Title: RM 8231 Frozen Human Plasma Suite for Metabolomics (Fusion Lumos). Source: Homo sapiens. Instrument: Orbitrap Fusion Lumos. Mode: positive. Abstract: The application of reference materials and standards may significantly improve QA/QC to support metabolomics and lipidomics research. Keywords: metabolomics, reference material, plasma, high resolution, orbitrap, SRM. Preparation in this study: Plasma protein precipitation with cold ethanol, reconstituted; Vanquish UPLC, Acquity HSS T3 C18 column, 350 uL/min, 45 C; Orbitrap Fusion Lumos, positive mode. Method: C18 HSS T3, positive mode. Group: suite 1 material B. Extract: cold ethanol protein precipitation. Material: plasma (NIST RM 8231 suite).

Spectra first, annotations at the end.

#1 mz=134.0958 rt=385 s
55.054, 9 <C4H7+ (loss of C5H5N)>; 56.964, 3; 67.054, 7 <C5H7+ (loss of C4H5N)>; 69.982, 9; 71.951, 4; 79.053, 10 <C6H7+ (loss of C3H5N)>; 80.049, 31 <C5H6N+ (loss of C4H6)>; 87.993, 14; 91.053, 7 <C7H7+ (loss of C2H5N)>; 92.049, 3 <C6H6N+ (loss of C3H6)>
93.057, 5 <C6H7N+•>; 94.064, 3 <C6H8N+ (loss of C3H4)>; 95.048, 3; 101.949, 9; 105.002, 3; 105.069, 4 <C8H9+ (loss of CH3N)>; 106.003, 18; 106.064, 23 <C7H8N+ (loss of C2H4)>; 107.085, 3 <C8H11+ (loss of HCN)>; 115.053, 4
117.069, 7 <C9H9+ (loss of NH3)>; 118.064, 11 <C8H8N+ (loss of CH4)>; 119.072, 16 <C8H9N+•>; 119.960, 3; 120.019, 4; 124.014, 3; 132.080, 6; 134.095, 100 <C9H12N+ precursor>
#2 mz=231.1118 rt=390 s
55.054, 3; 56.964, 4; 67.054, 3; 69.069, 3; 72.080, 2; 79.053, 2; 83.085, 2; 84.959, 15; 91.054, 3; 93.069, 3
105.069, 2; 113.059, 4 <C6H9O2+>; 117.057, 2; 118.064, 3; 119.018, 2; 129.002, 3; 130.064, 3; 145.070, 2; 147.012, 2; 157.075, 5 <C10H9N2+ (loss of C3H6O2)>
161.029, 3; 163.081, 2; 168.079, 3; 185.106, 100 <C12H13N2+ (loss of CH2O2)>; 189.060, 8; 199.043, 3; 217.054, 4; 231.111, 75 <C13H15N2O2+ precursor>
#3 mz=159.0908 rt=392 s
91.054, 1; 93.057, 1; 105.069, 3; 115.054, 27 <C9H7+ (loss of CH4N2)>; 116.049, 3; 117.057, 32 <C8H7N+•>; 118.065, 3; 130.065, 40 <C9H8N+ (loss of CH3N)>; 131.072, 1; 132.080, 100 <C9H10N+ (loss of HCN)>
140.049, 2; 142.065, 25 <C10H8N+ (loss of NH3)>; 143.073, 3; 159.091, 64 <C10H11N2+ precursor>
#4 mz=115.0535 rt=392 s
63.023, 4 <C5H3+ (loss of C4H4)>; 65.038, 10 <C5H5+ (loss of C4H2)>; 75.022, 1; 89.038, 20 <C7H5+ (loss of C2H2)>; 115.053, 100 <C9H7+ precursor>
#5 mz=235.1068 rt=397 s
55.054, 10 <C4H7+>; 56.964, 23; 57.069, 100 <C4H9+>; 67.054, 6 <C5H7+>; 69.069, 5 <C5H9+>; 79.053, 7 <C6H7+>; 81.069, 13 <C6H9+>; 84.959, 43; 91.054, 9 <C7H7+>; 93.069, 5 <C7H9+>
95.085, 14 <C7H11+>; 98.975, 5; 105.069, 7 <C8H9+>; 107.085, 6 <C8H11+>; 109.100, 7 <C8H13+>; 119.085, 8 <C9H11+>; 121.101, 5 <C9H13+>; 130.064, 10 <C9H8N+>; 133.100, 8 <C10H13+>; 147.116, 5 <C11H15+ (loss of CN2O3)>
157.074, 6 <C10H9N2+ (loss of C2H6O3)>; 159.066, 5; 176.070, 8 <C10H10NO2+ (loss of C2H5NO)>; 179.105, 48 <C11H15O2+ (loss of CN2O)>; 185.046, 5; 217.063, 6; 217.193, 5; 218.080, 20 <C12H12NO3+ (loss of NH3)>
#6 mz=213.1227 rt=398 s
55.054, 15 <C4H7+>; 56.964, 19; 61.028, 16 <C2H5O2+>; 67.054, 10 <C5H7+>; 69.069, 10 <C5H9+>; 79.054, 7 <C6H7+>; 80.049, 10 <C5H6N+>; 84.959, 19; 91.053, 8 <C7H7+>; 93.069, 7 <C7H9+>
95.084, 7 <C7H11+>; 107.085, 6 <C8H11+>; 122.083, 15 <C7H10N2+•>; 123.091, 16 <C7H11N2+ (loss of C3H6O3)>; 129.069, 8; 135.091, 100 <C8H11N2+ (loss of C2H6O3)>; 139.086, 13 <C7H11N2O+ (loss of C3H6O2)>; 143.086, 6; 147.091, 22 <C9H11N2+ (loss of CH6O3)>; 149.106, 71 <C9H13N2+ (loss of CH2O2 + H2O)>
151.085, 10 <C8H11N2O+ (loss of C2H6O2)>; 157.101, 8; 159.091, 8 <C10H11N2+ (loss of 3 H2O)>; 171.116, 11; 177.101, 79 <C10H13N2O+ (loss of 2 H2O)>; 185.028, 9; 195.112, 36 <C10H15N2O2+ (loss of H2O)>; 213.123, 47 <C10H17N2O3+ precursor>
#7 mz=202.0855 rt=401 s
56.964, 4; 81.033, 1; 84.959, 5; 128.049, 2; 142.065, 2; 146.048, 1; 146.059, 7 <C9H8NO+ (loss of C3H4O)>; 156.080, 81 <C11H10N+ (loss of CH2O2)>; 160.075, 4; 184.075, 100 <C12H10NO+ (loss of H2O)>
202.085, 18 <C12H12NO2+ precursor>
#8 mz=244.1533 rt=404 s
60.080, 61 <C3H10N+>; 84.959, 1; 117.069, 2; 118.064, 25 <C8H8N+>; 142.064, 2; 143.072, 3; 144.080, 22 <C10H10N+>; 146.059, 100 <C9H8NO+ (loss of C3H14O3)>; 160.075, 1; 170.059, 7
188.070, 84
#9 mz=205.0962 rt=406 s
56.964, 4; 74.023, 3 <C2H4NO2+>; 79.054, 1; 81.069, 1; 84.959, 8; 91.054, 4 <C7H7+>; 93.069, 2; 98.975, 4; 105.003, 2; 107.048, 2
115.054, 3 <C9H7+ (loss of C2H6N2O2)>; 116.985, 2; 117.057, 2; 117.069, 6 <C9H9+ (loss of C2H4N2O2)>; 118.064, 47 <C8H8N+ (loss of C3H5NO2)>; 130.064, 4 <C9H8N+ indolylmethyl (quinolinium)>; 132.080, 12 <C9H10N+ (loss of C2H3NO2)>; 142.064, 6 <C10H8N+ (loss of CH5NO2)>; 143.072, 8; 144.080, 25 <C10H10N+ (loss of CH3NO2)>
146.059, 100 <C9H8NO+ (loss of C2H5NO)>; 158.995, 2; 159.091, 10 <C10H11N2+ tryptophan immonium>; 160.075, 2 <C10H10NO+ (loss of CH3NO)>; 170.059, 8 <C11H8NO+ (loss of H2O + NH3)>; 177.006, 2; 188.070, 41 <C11H10NO2+ (loss of NH3)>; 190.995, 2
#10 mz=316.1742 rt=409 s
60.080, 6 <C3H10N+>; 81.069, 15 <C6H9+>; 84.959, 12; 85.028, 100 <C4H5O2+>; 109.064, 19 <C7H9O+>; 127.075, 7 <C7H11O2+>; 137.059, 34 <C8H9O2+>; 155.069, 19 <C8H11O3+>; 173.080, 6 <C8H13O4+>; 239.090, 6 <C12H15O5+ (loss of C3H11NO)>
257.101, 13; 302.059, 6; 316.174, 22 <C15H26NO6+ precursor>
#11 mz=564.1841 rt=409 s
107.966, 1; 139.086, 1; 148.050, 10 <C7H6N3O+>; 148.087, 2; 162.198, 1; 176.081, 68 <C9H10N3O+>; 388.151, 100; 564.183, 20 <C25H31ClN5O8+ precursor>
#12 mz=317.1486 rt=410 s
84.959, 2; 98.059, 2 <C5H8NO+>; 110.060, 1 <C6H8NO+>; 126.054, 1 <C6H8NO2+>; 146.096, 12 <C10H12N+>; 148.075, 2 <C9H10NO+>; 162.090, 2 <C10H12NO+>; 170.080, 1 <C8H12NO3+>; 172.111, 1 <C12H14N+>; 174.090, 19 <C11H12NO+>
189.101, 1 <C11H13N2O+>; 201.101, 4 <C12H13N2O+>; 211.086, 2 <C13H11N2O+>; 215.117, 5 <C13H15N2O+>; 216.125, 3 <C13H16N2O+•>; 226.109, 6 <C14H14N2O+•>; 227.118, 1; 229.133, 1 <C14H17N2O+ (loss of C3H4O3)>; 239.117, 2 <C15H15N2O+ (loss of C2H6O3)>; 244.119, 1
253.132, 3 <C16H17N2O+ (loss of CH2O2 + H2O)>; 254.116, 2 <C16H16NO2+ (loss of CH5NO2)>; 257.127, 2 <C15H17N2O2+ (loss of C2H4O2)>; 271.143, 6 <C16H19N2O2+ (loss of CH2O2)>; 281.127, 5 <C17H17N2O2+ (loss of 2 H2O)>; 289.153, 3 <C16H21N2O3+ (loss of CO)>; 299.138, 18 <C17H19N2O3+ (loss of H2O)>; 317.148, 100 <C17H21N2O4+ precursor>
#13 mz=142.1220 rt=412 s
55.054, 25 <C4H7+ (loss of C4H9NO)>; 56.049, 44 <C3H6N+ (loss of C5H10O)>; 56.965, 7; 60.044, 8 <C2H6NO+ (loss of C6H10)>; 68.049, 8 <C4H6N+ (loss of C4H10O)>; 69.033, 7 <C4H5O+ (loss of C4H11N)>; 69.069, 56 <C5H9+ (loss of C3H7NO)>; 70.064, 68 <C4H8N+ (loss of C4H8O)>; 81.069, 7 <C6H9+ (loss of C2H7NO)>; 84.044, 23 <C4H6NO+ (loss of C4H10)>
84.080, 12 <C5H10N+ (loss of C3H6O)>; 84.959, 7; 86.096, 15 <C5H12N+ (loss of C3H4O)>; 88.039, 80; 91.054, 15; 96.044, 8; 98.059, 100 <C5H8NO+ (loss of C3H8)>; 98.096, 98 <C6H12N+ (loss of C2H4O)>; 115.053, 35; 116.049, 9
116.061, 9; 116.106, 13 <C6H14NO+ (loss of C2H2)>; 117.057, 11; 117.069, 58; 126.054, 9; 128.049, 7; 129.070, 6; 129.995, 9
#14 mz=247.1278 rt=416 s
56.964, 14; 70.028, 25 <C3H4NO+>; 74.023, 28 <C2H4NO2+>; 81.069, 5 <C6H9+>; 84.959, 28; 85.028, 19 <C4H5O2+>; 86.031, 9; 86.096, 100 <C5H12N+>; 93.069, 5 <C7H9+>; 95.085, 4 <C7H11+>
98.975, 10; 107.085, 5 <C8H11+>; 112.990, 5; 121.100, 4 <C9H13+>; 131.001, 6; 132.101, 20 <C6H14NO2+>; 135.116, 5; 143.000, 6; 155.117, 6 <C8H15N2O+ (loss of C2H4O4)>; 158.927, 7
158.996, 7; 173.011, 4; 175.063, 4; 176.937, 6; 177.006, 7; 201.079, 6; 201.123, 18 <C9H17N2O3+ (loss of CH2O2)>; 219.090, 7
#15 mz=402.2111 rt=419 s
57.069, 1; 58.065, 3; 67.054, 1; 81.069, 10 <C6H9+>; 84.080, 6 <C5H10N+>; 95.085, 2; 99.043, 2; 101.023, 2; 102.091, 6 <C5H12NO+>; 123.116, 33 <C9H15+>
145.049, 24 <C6H9O4+>; 162.075, 5 <C6H12NO4+>; 202.107, 100 <C9H16NO4+>; 228.122, 5 <C11H18NO4+>; 284.185, 2; 402.211, 21 <C19H32NO8+ precursor>
#16 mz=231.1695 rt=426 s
55.054, 14 <C4H7+>; 56.964, 6; 69.069, 2; 72.080, 100 <C4H10N+>; 79.053, 1; 81.069, 2; 84.959, 24; 86.096, 6 <C5H12N+>; 91.053, 2; 102.969, 3
105.069, 2; 105.101, 1; 113.007, 1; 119.018, 2; 129.002, 2; 130.932, 2; 132.100, 3; 147.013, 4; 157.033, 2; 161.028, 3
231.173, 3
#17 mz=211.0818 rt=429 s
55.041, 32; 55.054, 7 <C4H7+>; 56.964, 13; 57.070, 6 <C4H9+>; 67.054, 5 <C5H7+>; 69.992, 16 <C2NO2+>; 70.065, 41 <C4H8N+>; 71.085, 4 <C5H11+>; 81.069, 11 <C6H9+>; 82.052, 9
83.023, 18 <C3H3N2O+>; 84.959, 9; 86.096, 5; 95.085, 7; 108.055, 5 <C5H6N3+>; 109.063, 57 <C5H7N3+•>; 111.018, 16 <C4H3N2O2+>; 134.095, 4; 137.057, 15 <C6H7N3O+•>; 138.066, 5 <C6H8N3O+ (loss of C2H3NO2)>
138.127, 7; 151.060, 9 <C6H7N4O+ (loss of C2H4O2)>; 155.068, 15; 169.101, 4; 179.055, 20 <C7H7N4O2+ (loss of CH4O)>; 180.063, 100 <C7H8N4O2+•>; 181.071, 15 <C7H9N4O2+ (loss of CH2O)>; 211.081, 12 <C8H11N4O3+ precursor>
#18 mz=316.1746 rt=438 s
56.964, 9; 60.080, 23 <C3H10N+>; 81.069, 13 <C6H9+>; 84.959, 6; 85.028, 100 <C4H5O2+>; 102.091, 8 <C5H12NO+>; 109.064, 20 <C7H9O+>; 130.932, 10; 137.059, 54 <C8H9O2+>; 142.174, 5
158.927, 10; 164.919, 11; 211.095, 18 <C11H15O4+>; 302.055, 7; 316.175, 28 <C15H26NO6+ precursor>
#19 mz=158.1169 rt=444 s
55.054, 3 <C4H7+>; 56.049, 20 <C3H6N+>; 56.964, 1; 67.054, 8 <C5H7+ (loss of C3H9NO2)>; 68.049, 2; 69.069, 36 <C5H9+ (loss of C3H7NO2)>; 70.065, 7 <C4H8N+ (loss of C4H8O2)>; 74.023, 9 <C2H4NO2+ (loss of C6H12)>; 81.033, 2; 84.044, 2
84.080, 2 <C5H10N+ (loss of C3H6O2)>; 84.959, 2; 93.069, 2 <C7H9+ (loss of CH7NO2)>; 95.085, 30 <C7H11+ (loss of CH5NO2)>; 98.059, 4; 102.054, 1; 112.075, 3; 112.111, 100 <C7H14N+ (loss of CH2O2)>; 130.064, 2; 143.072, 2
158.117, 9 <C8H16NO2+ precursor>
#20 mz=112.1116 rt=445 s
53.038, 2; 55.017, 2; 55.054, 16 <C4H7+ (loss of C3H7N)>; 56.049, 95 <C3H6N+ (loss of C4H8)>; 56.965, 1; 56.979, 1; 57.033, 1; 57.069, 2; 58.065, 1; 65.038, 3
67.017, 1; 67.054, 37 <C5H7+ (loss of C2H7N)>; 68.049, 6 <C4H6N+ (loss of C3H8)>; 69.069, 100 <C5H9+ (loss of C2H5N)>; 70.065, 19 <C4H8N+ (loss of C3H6)>; 82.064, 5 <C5H8N+ (loss of C2H6)>; 83.072, 3; 84.044, 3; 84.080, 12 <C5H10N+ (loss of C2H4)>; 91.054, 1
93.069, 4; 94.028, 1; 94.064, 4; 95.023, 3; 95.049, 1; 95.085, 45 <C7H11+ (loss of NH3)>; 96.044, 3; 112.111, 83 <C7H14N+ precursor>
#21 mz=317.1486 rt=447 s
55.054, 5 <C4H7+>; 56.964, 7; 69.069, 4 <C5H9+>; 84.959, 15; 85.028, 4 <C4H5O2+>; 91.053, 3 <C7H7+>; 140.001, 6; 146.095, 12 <C10H12N+>; 149.131, 4 <C11H17+>; 174.090, 19 <C11H12NO+>
186.006, 6; 201.102, 4; 211.086, 12; 226.109, 48 <C14H14N2O+•>; 227.118, 5; 230.242, 3; 239.119, 4; 281.127, 5 <C17H17N2O2+ (loss of 2 H2O)>; 299.096, 4; 299.138, 18 <C17H19N2O3+ (loss of H2O)>
317.148, 100 <C17H21N2O4+ precursor>
#22 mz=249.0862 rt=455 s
56.964, 14; 67.054, 8 <C5H7+>; 74.023, 38 <C2H4NO2+>; 81.069, 13 <C6H9+>; 84.959, 56; 93.069, 8 <C7H9+>; 95.085, 14; 98.975, 11; 102.970, 8; 105.069, 7 <C8H9+>
118.064, 31 <C8H8N+>; 119.018, 6; 130.064, 21 <C9H8N+>; 132.080, 37 <C9H10N+>; 143.018, 7; 144.080, 20 <C10H10N+>; 146.059, 100 <C9H8NO+>; 147.013, 8; 158.059, 11 <C10H8NO+ (loss of C2H5NO3)>; 159.090, 23 <C10H11N2+ (loss of C2H2O4)>
161.029, 8; 170.059, 14 <C11H8NO+ (loss of CH5NO3)>; 176.069, 39 <C10H10NO2+ (loss of C2H3NO2)>; 185.106, 14; 188.069, 80 <C11H10NO2+ (loss of CH3NO2)>; 221.032, 10; 231.111, 15; 232.059, 6 <C12H10NO4+ (loss of NH3)>

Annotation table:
1 (134.0958): Ion formula C9H12N+; adduct and structure open.
2 (231.1118): Likely formula C13H14N2O2 ([M+H]+, ion C13H15N2O2+).
Candidates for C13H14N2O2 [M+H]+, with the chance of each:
- O=C(O)C1CCCN1c1c[nH]c2ccccc12 (in silico), p=6%
- 2-(4-phenylpyrazol-1-yl)butanoic acid, CCC(C(=O)O)n1cc(-c2ccccc2)cn1, p=4%
- 1-(1H-indol-2-yl)pyrrolidine-2-carboxylic acid, O=C(O)C1CCCN1c1cc2ccccc2[nH]1, p=3%
- none of these, p=87%
3 (159.0908): Ion formula C10H11N2+; adduct and structure open.
4 (115.0535): Ion formula C9H7+; adduct and structure open. May be an in-source fragment.
5 (235.1068): Ion formula C12H15N2O3+; adduct and structure open.
Candidates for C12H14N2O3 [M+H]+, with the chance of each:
- 5-Methoxytryptophan, COc1ccc2[nH]cc(CC(N)C(=O)O)c2c1, p=15%
- none of these, p=85%
6 (213.1227): Ion formula C10H17N2O3+; adduct and structure open. Likely class: Diazines.
7 (202.0855): Formula only (level 4): C12H11NO2, [M+H]+.
8 (244.1533): Ion formula C12H22NO4+; adduct and structure open. Likely class: Fatty Acyls.
9 (205.0962): C11H12N2O2, seen as [M+H]+. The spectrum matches Tryptophan, NC(Cc1c[nH]c2ccccc12)C(=O)O (MSI level 2). Belongs to Organoheterocyclic compounds > Indoles and derivatives.
10 (316.1742): Level 3: CAR 8:2;O2 | C15H25NO6 | [M+H]+. The places of the oxygens and of any double bond are not determined.
11 (564.1841): Likely formula C25H30ClN5O8 ([M+H]+, ion C25H31ClN5O8+). Likely class: Diazinanes.
Candidates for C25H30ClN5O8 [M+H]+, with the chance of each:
- O=C(O)C1OC(Oc2ccc(N3CCN(CCCn4nc5ccccn5c4=O)CC3)cc2Cl)C(O)C(O)C1O (in silico), p=21%
- none of these, p=79%
12 (317.1486): Likely formula C17H20N2O4 ([M+H]+, ion C17H21N2O4+).
13 (142.1220): Ion formula C8H16NO+; adduct and structure open.
14 (247.1278): Likely formula C10H18N2O5 ([M+H]+, ion C10H19N2O5+).
Candidates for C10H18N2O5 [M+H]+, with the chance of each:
- beta-Aspartylleucine, CC(C)CC(NC(=O)CC(N)C(=O)O)C(=O)O, p=21%
- Leu-Asp, CC(C)CC(N)C(=O)NC(CC(=O)O)C(=O)O, p=5%
- none of these, p=74%
15 (402.2111): Ion formula C19H32NO8+; adduct and structure open. Likely class: Carboxylic acids and derivatives.
16 (231.1695): Likely formula C11H22N2O3 ([M+H]+, ion C11H23N2O3+). Likely class: Carboxylic acids and derivatives.
Candidates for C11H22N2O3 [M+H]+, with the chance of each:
- Valylleucine, CC(C)CC(NC(=O)C(N)C(C)C)C(=O)O, p=6%
- ValylIsoleucine, CCC(C)C(NC(=O)C(N)C(C)C)C(=O)O, p=4%
- none of these, p=90%
17 (211.0818): Likely formula C8H10N4O3 ([M+H]+, ion C8H11N4O3+).
18 (316.1746): CAR 8:2;O2, C15H25NO6, [M+H]+; acylcarnitine by its class-specific fragments.
19 (158.1169): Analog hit: 2-amino-3-hydroxynonanoic acid | CCCCCCC(O)C(N)C(=O)O | [M+H-H2O]+ | delta -14.0157 | -CH2. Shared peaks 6, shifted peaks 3. That gives C8H16NO2+. The link is tentative.
20 (112.1116): Ion formula C7H14N+; adduct and structure open.
21 (317.1486): Ion formula C17H21N2O4+; adduct and structure open.
Candidates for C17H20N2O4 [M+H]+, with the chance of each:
- COc1ccc2[nH]c3c(c2c1)CCN1OCCCC(C(=O)O)C31, p=27%
- CCOC(=O)c1c(C)[nH]c2c(=O)n(C)cc(C#CC(C)(C)O)c12, p=7%
- COc1ccc(-c2c(C)n([O-])c3c([n+]2=O)CCCC3)cc1OC, p=6%
- CCc1cccc2c3c([nH]c12)C(CC)(CC(=O)O)OCC3=NO, p=5%
- none of these, p=55%
22 (249.0862): Likely formula C12H12N2O4 ([M+H]+, ion C12H13N2O4+).
Candidates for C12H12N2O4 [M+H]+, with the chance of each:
- 2-(carboxyamino)-3-(1H-indol-3-yl)propanoic acid, O=C(O)NC(Cc1c[nH]c2ccccc12)C(=O)O, p=21%
- 3-(2-amino-2-carboxyethyl)indole-1-carboxylic acid, NC(Cc1cn(C(=O)O)c2ccccc12)C(=O)O, p=4%
- none of these, p=75%
